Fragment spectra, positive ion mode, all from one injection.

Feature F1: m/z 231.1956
177.164 (100, C13H21+ loss of 3 H2O), 95.086 (77, C7H11+), 121.101 (69, C9H13+), 107.086 (54, C8H11+), 81.071 (46, C6H9+), 93.071 (34, C7H9+), 109.102 (32, C8H13+), 195.175 (29, C13H23O+ loss of 2 H2O), 69.071 (24, C5H9+), 79.055 (20, C6H7+), 135.117 (19, C10H15+ loss of C3H12O3), 55.055 (17, C4H7+), 83.086 (17, C6H11+), 85.065 (15, C5H9O+), 67.055 (15, C5H7+), 97.102 (11, C7H13+), 57.071 (9, C4H9+), 123.117 (9, C9H15+), 137.133 (8, C10H17+ loss of C3H10O3), 149.133 (7, C11H17+ loss of C2H10O3), 91.055 (6, C7H7+), 105.070 (6, C8H9+), 71.050 (6, C4H7O+), 139.112 (6), 165.164 (6, C12H21+ loss of CH6O3), 185.133 (5), 183.175 (5, C12H23O+ loss of CH4O2), 99.081 (5, C6H11O+)
-> Ion C13H27O3+, likely [M+H]+ of C13H26O3; structure open. CE 27.5.

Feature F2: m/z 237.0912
237.091 (100, precursor), 194.073 (56, C14H10O+•), 177.070 (41, C14H9+ loss of C2H4O2), 222.068 (35, C15H10O2+•), 205.065 (30, C15H9O+ loss of CH4O), 165.070 (10, C13H9+ loss of C3H4O2), 219.102 (8), 166.078 (7, C13H10+•), 159.081 (6), 187.076 (6, C12H11O2+ loss of C4H2), 176.062 (6, C14H8+•), 144.057 (5), 193.065 (5, C14H9O+ loss of C2H4O), 131.086 (4), 206.072 (4), 129.070 (3, C10H9+), 115.055 (2, C9H7+), 91.055 (2, C7H7+), 221.060 (2), 207.102 (2), 141.070 (2), 175.076 (2), 209.096 (2), 191.086 (1), 107.050 (1), 178.077 (1), 117.070 (1), 145.065 (1)
-> Ion formula C16H13O2+; adduct and structure open. CE 27.5.

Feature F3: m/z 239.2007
203.180 (100, C15H23+ loss of 2 H2O), 95.086 (96, C7H11+), 147.117 (69), 105.070 (61, C8H9+), 119.086 (57, C9H11+), 81.071 (51, C6H9+), 107.086 (48, C8H11+), 109.102 (43, C8H13+), 221.190 (41, C15H25O+ loss of H2O), 121.102 (33, C9H13+), 133.101 (29), 93.070 (28, C7H9+), 67.055 (25, C5H7+), 177.164 (25, C13H21+ loss of C2H6O2), 161.133 (23, C12H17+ loss of C3H10O2), 69.071 (23, C5H9+), 123.117 (20, C9H15+), 163.148 (20, C12H19+ loss of C3H8O2), 135.117 (18, C10H15+), 91.055 (15, C7H7+), 55.055 (14, C4H7+), 239.200 (14, precursor), 79.055 (13, C6H7+), 149.133 (11, C11H17+ loss of C4H10O2), 83.086 (9, C6H11+), 151.112 (7, C10H15O+ loss of C5H12O), 165.128 (7, C11H17O+ loss of C4H10O), 57.071 (6, C4H9+)
-> Ion C15H27O2+, likely [M+H]+ of C15H26O2; structure open. Class: Prenol lipids. CE 27.5.

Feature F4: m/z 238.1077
178.086 (100, C10H12NO2+ loss of C2H4O2), 164.071 (35, C9H10NO2+ loss of C3H6O2), 238.108 (35, precursor), 175.076 (15, C11H11O2+ loss of CH5NO2), 151.076 (12, C9H11O2+ loss of C3H5NO2), 163.063 (11, C9H9NO2+•), 145.065 (8, C10H9O+ loss of C2H7NO3), 161.060 (7, C10H9O2+ loss of C2H7NO2), 117.070 (6, C9H9+), 192.102 (6, C11H14NO2+ loss of CH2O2), 143.049 (5, C10H7O+ loss of C2H9NO3), 177.091 (5, C11H13O2+ loss of CH3NO2), 137.060 (5, C8H9O2+), 91.055 (4, C7H7+), 115.055 (4, C9H7+), 220.097 (4, C12H14NO3+ loss of H2O), 160.052 (4), 203.070 (4), 221.080 (4), 119.050 (3), 146.060 (3), 192.065 (2), 172.953 (2)
-> Ion C12H16NO4+, likely [M+H]+ of C12H15NO4; structure open. CE 27.5.
Ranked candidates for C12H15NO4 [M+H]+: COc1cc2c(cc1O)C(CC(=O)O)NCC2 44%; COc1cc2c(cc1O)CCNC2CC(=O)O (in silico) 6%; Salsoline-1-carboxylate, COc1cc2c(cc1O)CCNC2(C)C(=O)O 4%; something else 46%

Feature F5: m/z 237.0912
237.091 (100, precursor), 194.073 (59, C14H10O+•), 177.070 (41, C14H9+ loss of C2H4O2), 222.068 (38, C15H10O2+•), 205.065 (31, C15H9O+ loss of CH4O), 165.070 (11, C13H9+ loss of C3H4O2), 166.078 (6, C13H10+•), 176.062 (6), 206.073 (4), 193.065 (4, C14H9O+ loss of C2H4O), 221.060 (3, C15H9O2+ loss of CH4), 159.081 (2), 131.086 (2), 187.076 (2), 209.097 (2), 219.102 (2), 178.077 (1), 191.086 (1), 192.078 (1), 195.078 (1), 144.057 (1), 115.054 (1), 91.055 (1), 179.086 (1)
-> Ion formula C16H13O2+; adduct and structure open. CE 27.5.

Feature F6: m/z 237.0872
146.060 (100, C9H8NO+ loss of C2H5NO3), 74.024 (6, C2H4NO2+), 128.050 (4, C9H6N+), 237.088 (4, precursor), 72.082 (4)
-> Ion formula C11H13N2O4+; adduct and structure open. CE 27.5.
Ranked candidates for C11H12N2O4 [M+H]+: 3-(3-hydroxy-2-oxo-2,3-dihydro-1H-indol-3-yl)-alanine, NC(CC1(O)C(=O)Nc2ccccc21)C(=O)O 34%; O=C(O)C(Cc1c[nH]c2ccc(O)cc12)NO 6%; Formylkynurenine, NC(CC(=O)c1ccccc1NC=O)C(=O)O 4%; something else 56%

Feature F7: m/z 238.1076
192.102 (100, C11H14NO2+ loss of CH2O2), 238.107 (32, precursor), 146.097 (23, C10H12N+ loss of C2H4O4), 124.040 (18, C6H6NO2+), 165.091 (14, C10H13O2+ loss of C2H3NO2), 106.066 (13, C7H8N+), 192.066 (7, C10H10NO3+ loss of C2H6O), 176.071 (7, C10H10NO2+ loss of C2H6O2), 163.075 (6, C10H11O2+ loss of C2H5NO2), 105.070 (6, C8H9+), 191.071 (5, C11H11O3+ loss of CH5NO), 177.079 (5), 161.084 (5), 79.055 (5, C6H7+), 69.071 (4, C5H9+), 119.073 (4), 150.067 (4), 135.044 (4, C8H7O2+), 120.081 (4), 107.050 (3), 148.076 (3), 209.081 (3), 118.066 (3), 103.055 (2), 129.070 (2), 194.118 (2)
-> Ion C12H16NO4+, likely [M+H]+ of C12H15NO4; structure open. CE 27.5.

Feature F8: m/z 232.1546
85.029 (100, C4H5O2+), 232.154 (21, precursor), 173.081 (9, C8H13O4+ loss of C3H9N), 60.082 (8, C3H10N+), 170.118 (3), 71.050 (2, C4H7O+)
-> [M]+ of CAR 4:0, C11H22NO4; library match, given at the level the spectrum supports. Belongs to acylcarnitine. CE 27.5.

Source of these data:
Organism listed for the study: Laurus nobilis
Mass spectrometer: Q Exactive
Study: Reference metabolome of Laurus nobilis, several tissues, redundant spectra removed
